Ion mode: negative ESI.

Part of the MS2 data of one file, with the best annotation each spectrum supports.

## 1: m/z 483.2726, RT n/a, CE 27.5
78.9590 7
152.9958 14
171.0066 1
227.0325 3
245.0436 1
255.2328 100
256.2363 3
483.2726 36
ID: Fragments are those of a lysophosphatidylglycerol. Mass fits LPG 16:0, C22H45O9P, as [M-H]-.
Peak formulas, by exact mass: 483.2726 C22H44O9P- precursor; 255.2328 C16H31O2-; 152.9958 C3H6O5P-; 78.9590 O3P-

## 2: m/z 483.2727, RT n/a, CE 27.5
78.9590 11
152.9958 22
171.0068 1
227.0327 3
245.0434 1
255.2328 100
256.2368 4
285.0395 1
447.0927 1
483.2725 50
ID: lysophosphatidylglycerol; LPG 16:0; C22H45O9P; [M-H]-.
Peak formulas, by exact mass: 483.2725 C22H44O9P- precursor; 255.2328 C16H31O2-; 152.9958 C3H6O5P-; 78.9590 O3P-

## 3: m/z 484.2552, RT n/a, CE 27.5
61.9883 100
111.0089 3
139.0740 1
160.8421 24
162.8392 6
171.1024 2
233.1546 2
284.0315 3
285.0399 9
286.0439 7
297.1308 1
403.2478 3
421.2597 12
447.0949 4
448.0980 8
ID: No annotation.

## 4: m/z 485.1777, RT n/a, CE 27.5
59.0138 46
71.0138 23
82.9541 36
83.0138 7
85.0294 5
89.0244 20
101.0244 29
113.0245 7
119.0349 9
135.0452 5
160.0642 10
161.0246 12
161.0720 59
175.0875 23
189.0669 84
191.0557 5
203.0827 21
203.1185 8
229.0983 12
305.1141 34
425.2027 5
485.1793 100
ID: C21H29N2O11-; most likely C21H30N2O11 as [M-H]-. No structure assigned.
Peak formulas, by exact mass: 485.1793 C21H29N2O11- precursor; 305.1141 C15H17N2O5-; 229.0983 C13H13N2O2-; 203.1185 C12H15N2O-; 203.0827 C11H11N2O2-; 191.0557 C7H11O6-; 189.0669 C10H9N2O2-; 175.0875 C10H11N2O-; 161.0720 C9H9N2O-; 161.0246 C9H5O3-; 160.0642 C9H8N2O-•; 135.0452 C8H7O2-; 119.0349 C4H7O4-; 113.0245 C5H5O3-; 101.0244 C4H5O3-; 89.0244 C3H5O3-; 85.0294 C4H5O2-; 83.0138 C4H3O2-; 71.0138 C3H3O2-; 59.0138 C2H3O2-

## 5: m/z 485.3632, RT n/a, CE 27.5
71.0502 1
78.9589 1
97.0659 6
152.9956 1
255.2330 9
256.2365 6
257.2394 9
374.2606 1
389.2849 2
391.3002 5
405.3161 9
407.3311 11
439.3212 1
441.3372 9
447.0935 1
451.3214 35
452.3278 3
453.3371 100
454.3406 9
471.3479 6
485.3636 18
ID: C31H49O4-; most likely C31H50O4 as [M-H]-. No structure assigned. Class: Prenol lipids.
Peak formulas, by exact mass: 485.3636 C31H49O4- precursor; 471.3479 C30H47O4-; 453.3371 C30H45O3-; 451.3214 C30H43O3-; 441.3372 C29H45O3-; 405.3161 C29H41O-; 255.2330 C16H31O2-; 97.0659 C6H9O-

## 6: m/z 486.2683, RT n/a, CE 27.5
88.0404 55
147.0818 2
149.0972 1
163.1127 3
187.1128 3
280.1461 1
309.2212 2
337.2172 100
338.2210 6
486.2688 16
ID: No annotation.

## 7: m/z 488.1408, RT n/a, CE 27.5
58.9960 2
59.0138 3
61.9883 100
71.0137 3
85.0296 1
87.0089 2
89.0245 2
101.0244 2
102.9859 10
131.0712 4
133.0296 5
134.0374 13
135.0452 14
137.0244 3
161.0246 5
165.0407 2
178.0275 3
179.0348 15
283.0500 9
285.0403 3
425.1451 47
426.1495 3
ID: Unknown.

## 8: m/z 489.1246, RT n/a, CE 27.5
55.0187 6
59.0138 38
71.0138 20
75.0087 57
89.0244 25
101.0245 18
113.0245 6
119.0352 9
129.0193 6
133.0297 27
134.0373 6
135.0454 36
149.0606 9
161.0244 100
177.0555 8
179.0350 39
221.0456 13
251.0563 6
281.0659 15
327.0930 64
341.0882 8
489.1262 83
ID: The ion is C20H25O14-.
Peak formulas, by exact mass: 489.1262 C20H25O14- precursor; 341.0882 C15H17O9-; 327.0930 C11H19O11-; 251.0563 C12H11O6-; 221.0456 C11H9O5-; 179.0350 C9H7O4-; 177.0555 C10H9O3-; 161.0244 C9H5O3-; 149.0606 C9H9O2-; 135.0454 C8H7O2-; 133.0297 C8H5O2-; 129.0193 C5H5O4-; 119.0352 C4H7O4-; 113.0245 C5H5O3-; 101.0245 C4H5O3-; 89.0244 C3H5O3-; 75.0087 C2H3O3-; 71.0138 C3H3O2-; 59.0138 C2H3O2-; 55.0187 C3H3O-

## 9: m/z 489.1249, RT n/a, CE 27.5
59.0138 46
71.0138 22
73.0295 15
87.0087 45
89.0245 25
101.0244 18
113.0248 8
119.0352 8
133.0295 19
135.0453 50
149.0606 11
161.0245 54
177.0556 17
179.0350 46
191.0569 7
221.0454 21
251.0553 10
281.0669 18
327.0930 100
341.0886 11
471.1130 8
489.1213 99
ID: Unassigned.

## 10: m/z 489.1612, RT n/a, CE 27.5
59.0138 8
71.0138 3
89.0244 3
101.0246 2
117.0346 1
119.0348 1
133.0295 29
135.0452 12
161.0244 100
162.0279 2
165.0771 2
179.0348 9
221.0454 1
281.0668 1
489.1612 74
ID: The ion is C21H29O13-. Class: Fatty Acyls.
Peak formulas, by exact mass: 489.1612 C21H29O13- precursor; 179.0348 C9H7O4-; 161.0244 C9H5O3-; 135.0452 C8H7O2-; 133.0295 C8H5O2-; 59.0138 C2H3O2-

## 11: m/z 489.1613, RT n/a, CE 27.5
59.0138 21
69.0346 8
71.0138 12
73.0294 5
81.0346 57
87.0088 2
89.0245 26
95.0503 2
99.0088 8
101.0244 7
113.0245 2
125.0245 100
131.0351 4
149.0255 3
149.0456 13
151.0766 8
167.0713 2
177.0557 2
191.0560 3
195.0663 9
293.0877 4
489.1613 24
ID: C21H29O13-; most likely C21H30O13 as [M-H]-. No structure assigned. Class: Organooxygen compounds.
Structure candidates for C21H30O13 [M-H]-, most likely first: 6'-O-beta-D-Apiofuranosylsweroside, C=CC1C(OC2OC(COC3OCC(O)(CO)C3O)C(O)C(O)C2O)OC=C2C(=O)OCCC21 (0.15); something else (0.85)
Peak formulas, by exact mass: 489.1613 C21H29O13- precursor; 195.0663 C10H11O4-; 151.0766 C9H11O2-; 149.0456 C5H9O5-; 125.0245 C6H5O3-; 101.0244 C4H5O3-; 99.0088 C4H3O3-; 89.0245 C3H5O3-; 81.0346 C5H5O-; 73.0294 C3H5O2-; 71.0138 C3H3O2-; 69.0346 C4H5O-; 59.0138 C2H3O2-

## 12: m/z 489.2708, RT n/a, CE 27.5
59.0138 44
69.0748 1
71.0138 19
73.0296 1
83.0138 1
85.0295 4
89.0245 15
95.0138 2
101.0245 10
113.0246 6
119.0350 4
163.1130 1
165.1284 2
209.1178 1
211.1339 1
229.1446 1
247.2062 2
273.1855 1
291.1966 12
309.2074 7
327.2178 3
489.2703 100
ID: The ion is C24H41O10-. Class: Fatty Acyls.
Peak formulas, by exact mass: 489.2703 C24H41O10- precursor; 327.2178 C18H31O5-; 309.2074 C18H29O4-; 291.1966 C18H27O3-; 165.1284 C11H17O-; 119.0350 C4H7O4-; 113.0246 C5H5O3-; 101.0245 C4H5O3-; 95.0138 C5H3O2-; 89.0245 C3H5O3-; 85.0295 C4H5O2-; 71.0138 C3H3O2-; 59.0138 C2H3O2-

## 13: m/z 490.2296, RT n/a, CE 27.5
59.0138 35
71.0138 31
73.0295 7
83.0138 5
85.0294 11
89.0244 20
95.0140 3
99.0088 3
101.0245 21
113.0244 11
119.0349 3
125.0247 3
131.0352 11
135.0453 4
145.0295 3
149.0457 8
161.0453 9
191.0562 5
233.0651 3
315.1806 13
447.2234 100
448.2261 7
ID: Ion formula probably C22H36NO11-.
Peak formulas, by exact mass: 447.2234 C21H35O10-; 191.0562 C7H11O6-; 161.0453 C6H9O5-; 149.0457 C5H9O5-; 131.0352 C5H7O4-; 113.0244 C5H5O3-; 101.0245 C4H5O3-; 89.0244 C3H5O3-; 85.0294 C4H5O2-; 83.0138 C4H3O2-; 73.0295 C3H5O2-; 71.0138 C3H3O2-; 59.0138 C2H3O2-

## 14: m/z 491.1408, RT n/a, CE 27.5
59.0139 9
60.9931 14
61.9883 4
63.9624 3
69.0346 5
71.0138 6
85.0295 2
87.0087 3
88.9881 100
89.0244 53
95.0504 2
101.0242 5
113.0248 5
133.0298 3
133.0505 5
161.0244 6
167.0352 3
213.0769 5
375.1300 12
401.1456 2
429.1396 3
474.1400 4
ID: The ion is C20H27O14-.
Peak formulas, by exact mass: 375.1300 C16H23O10-; 213.0769 C10H13O5-; 161.0244 C9H5O3-; 133.0505 C5H9O4-; 113.0248 C5H5O3-; 101.0242 C4H5O3-; 89.0244 C3H5O3-; 88.9881 C2HO4-; 71.0138 C3H3O2-; 69.0346 C4H5O-; 60.9931 CHO3-; 59.0139 C2H3O2-

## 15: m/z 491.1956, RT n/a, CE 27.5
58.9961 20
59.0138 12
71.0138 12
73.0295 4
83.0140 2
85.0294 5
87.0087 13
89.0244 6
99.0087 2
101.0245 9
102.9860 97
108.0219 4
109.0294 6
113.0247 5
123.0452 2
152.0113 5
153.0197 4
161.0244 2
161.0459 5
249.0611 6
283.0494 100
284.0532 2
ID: Formula only (level 4): C22H36O10S, [M-H]-.
Peak formulas, by exact mass: 283.0494 C9H15O8S-; 249.0611 C9H13O8-; 161.0459 C6H9O5-; 113.0247 C5H5O3-; 109.0294 C6H5O2-; 102.9860 C3H3O2S-; 101.0245 C4H5O3-; 89.0244 C3H5O3-; 87.0087 C3H3O3-; 85.0294 C4H5O2-; 73.0295 C3H5O2-; 71.0138 C3H3O2-; 59.0138 C2H3O2-; 58.9961 C2H3S-

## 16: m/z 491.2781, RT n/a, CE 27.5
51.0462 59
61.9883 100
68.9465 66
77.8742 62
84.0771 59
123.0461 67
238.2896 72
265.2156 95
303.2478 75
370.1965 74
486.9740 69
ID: Unknown.

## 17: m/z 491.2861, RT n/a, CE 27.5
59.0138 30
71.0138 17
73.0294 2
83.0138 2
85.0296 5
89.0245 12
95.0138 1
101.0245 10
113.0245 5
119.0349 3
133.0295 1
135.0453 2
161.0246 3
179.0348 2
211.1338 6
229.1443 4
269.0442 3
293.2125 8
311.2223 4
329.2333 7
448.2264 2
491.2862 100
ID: The ion is C24H43O10-. Class: Fatty Acyls.
Peak formulas, by exact mass: 491.2862 C24H43O10- precursor; 329.2333 C18H33O5-; 293.2125 C18H29O3-; 229.1443 C12H21O4-; 211.1338 C12H19O3-; 179.0348 C9H7O4-; 161.0246 C9H5O3-; 135.0453 C8H7O2-; 133.0295 C8H5O2-; 119.0349 C4H7O4-; 113.0245 C5H5O3-; 101.0245 C4H5O3-; 95.0138 C5H3O2-; 89.0245 C3H5O3-; 85.0296 C4H5O2-; 83.0138 C4H3O2-; 73.0294 C3H5O2-; 71.0138 C3H3O2-; 59.0138 C2H3O2-

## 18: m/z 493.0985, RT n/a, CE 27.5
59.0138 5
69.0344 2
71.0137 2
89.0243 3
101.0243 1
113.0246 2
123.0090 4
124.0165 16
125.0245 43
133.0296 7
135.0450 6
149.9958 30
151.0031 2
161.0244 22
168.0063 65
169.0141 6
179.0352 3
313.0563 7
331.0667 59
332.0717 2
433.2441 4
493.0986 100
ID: The ion is C22H21O13-.
Peak formulas, by exact mass: 493.0986 C22H21O13- precursor; 331.0667 C13H15O10-; 313.0563 C13H13O9-; 179.0352 C9H7O4-; 169.0141 C7H5O5-; 168.0063 C7H4O5-•; 161.0244 C9H5O3-; 135.0450 C8H7O2-; 133.0296 C8H5O2-; 125.0245 C6H5O3-; 124.0165 C6H4O3-•; 89.0243 C3H5O3-; 59.0138 C2H3O2-

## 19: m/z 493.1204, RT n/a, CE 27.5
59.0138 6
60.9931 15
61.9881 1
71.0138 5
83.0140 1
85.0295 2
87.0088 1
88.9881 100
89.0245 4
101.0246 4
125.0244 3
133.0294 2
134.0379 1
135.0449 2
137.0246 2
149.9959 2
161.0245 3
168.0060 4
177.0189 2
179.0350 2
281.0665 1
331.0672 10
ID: The ion is C19H25O15-.
Peak formulas, by exact mass: 331.0672 C13H15O10-; 88.9881 C2HO4-; 71.0138 C3H3O2-; 60.9931 CHO3-; 59.0138 C2H3O2-

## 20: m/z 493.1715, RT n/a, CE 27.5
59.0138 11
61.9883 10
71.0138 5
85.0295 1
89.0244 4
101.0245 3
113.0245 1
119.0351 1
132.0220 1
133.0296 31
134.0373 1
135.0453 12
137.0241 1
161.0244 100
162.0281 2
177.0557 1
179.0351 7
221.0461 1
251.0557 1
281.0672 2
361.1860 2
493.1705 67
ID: C24H29O11-; most likely C24H30O11 as [M-H]-. No structure assigned.
Peak formulas, by exact mass: 493.1705 C24H29O11- precursor; 179.0351 C9H7O4-; 161.0244 C9H5O3-; 135.0453 C8H7O2-; 133.0296 C8H5O2-; 71.0138 C3H3O2-; 59.0138 C2H3O2-

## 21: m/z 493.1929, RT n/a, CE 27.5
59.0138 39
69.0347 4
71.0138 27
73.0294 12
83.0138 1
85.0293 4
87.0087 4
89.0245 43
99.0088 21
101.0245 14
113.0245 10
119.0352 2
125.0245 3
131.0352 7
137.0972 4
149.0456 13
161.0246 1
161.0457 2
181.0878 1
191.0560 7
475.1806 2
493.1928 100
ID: The ion is C21H33O13-.
Peak formulas, by exact mass: 493.1928 C21H33O13- precursor; 191.0560 C7H11O6-; 161.0457 C6H9O5-; 149.0456 C5H9O5-; 137.0972 C9H13O-; 131.0352 C5H7O4-; 125.0245 C6H5O3-; 119.0352 C4H7O4-; 113.0245 C5H5O3-; 101.0245 C4H5O3-; 99.0088 C4H3O3-; 89.0245 C3H5O3-; 87.0087 C3H3O3-; 85.0293 C4H5O2-; 73.0294 C3H5O2-; 71.0138 C3H3O2-; 69.0347 C4H5O-; 59.0138 C2H3O2-

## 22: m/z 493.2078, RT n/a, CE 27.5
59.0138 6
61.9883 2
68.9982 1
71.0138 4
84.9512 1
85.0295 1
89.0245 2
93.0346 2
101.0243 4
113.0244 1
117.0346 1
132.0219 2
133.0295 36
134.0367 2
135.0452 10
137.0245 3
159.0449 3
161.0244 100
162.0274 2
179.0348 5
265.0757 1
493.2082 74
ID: C25H33O10-; most likely C25H34O10 as [M-H]-. No structure assigned. Class: Cinnamic acids and derivatives.
Peak formulas, by exact mass: 493.2082 C25H33O10- precursor; 179.0348 C9H7O4-; 161.0244 C9H5O3-; 135.0452 C8H7O2-; 133.0295 C8H5O2-; 59.0138 C2H3O2-

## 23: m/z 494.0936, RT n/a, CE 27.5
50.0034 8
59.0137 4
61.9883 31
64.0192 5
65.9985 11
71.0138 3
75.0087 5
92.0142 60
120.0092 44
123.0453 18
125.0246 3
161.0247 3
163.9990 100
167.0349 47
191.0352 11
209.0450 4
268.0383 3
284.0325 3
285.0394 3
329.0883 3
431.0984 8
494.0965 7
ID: Formula only (level 4): ion C21H20NO13-; adduct uncertain.
Peak formulas, by exact mass: 494.0965 C21H20NO13- precursor; 191.0352 C10H7O4-; 167.0349 C8H7O4-; 123.0453 C7H7O2-; 75.0087 C2H3O3-; 65.9985 C3NO-; 64.0192 C4H2N-; 50.0034 C3N-

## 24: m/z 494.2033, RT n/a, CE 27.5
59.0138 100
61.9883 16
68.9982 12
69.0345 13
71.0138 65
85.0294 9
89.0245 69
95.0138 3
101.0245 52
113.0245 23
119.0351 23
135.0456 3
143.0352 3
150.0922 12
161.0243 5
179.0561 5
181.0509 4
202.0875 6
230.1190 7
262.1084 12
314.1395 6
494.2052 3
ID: The ion is C24H32NO10-.
Peak formulas, by exact mass: 494.2052 C24H32NO10- precursor; 314.1395 C18H20NO4-; 262.1084 C14H16NO4-; 230.1190 C14H16NO2-; 202.0875 C12H12NO2-; 179.0561 C6H11O6-; 161.0243 C9H5O3-; 150.0922 C9H12NO-; 119.0351 C4H7O4-; 113.0245 C5H5O3-; 101.0245 C4H5O3-; 89.0245 C3H5O3-; 85.0294 C4H5O2-; 71.0138 C3H3O2-; 69.0345 C4H5O-; 68.9982 C3HO2-; 59.0138 C2H3O2-

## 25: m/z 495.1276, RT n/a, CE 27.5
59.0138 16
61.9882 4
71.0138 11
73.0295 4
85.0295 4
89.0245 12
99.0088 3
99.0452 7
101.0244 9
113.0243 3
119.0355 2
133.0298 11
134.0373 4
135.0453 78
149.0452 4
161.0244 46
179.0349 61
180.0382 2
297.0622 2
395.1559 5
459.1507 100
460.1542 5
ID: C20H28ClO12-; most likely C20H28O12 as [M+Cl]-. No structure assigned. Class: Fatty Acyls.
Peak formulas, by exact mass: 459.1507 C20H27O12-; 395.1559 C16H27O11-; 179.0349 C9H7O4-; 161.0244 C9H5O3-; 135.0453 C8H7O2-; 133.0298 C8H5O2-; 101.0244 C4H5O3-; 99.0452 C5H7O2-; 89.0245 C3H5O3-; 71.0138 C3H3O2-; 59.0138 C2H3O2-
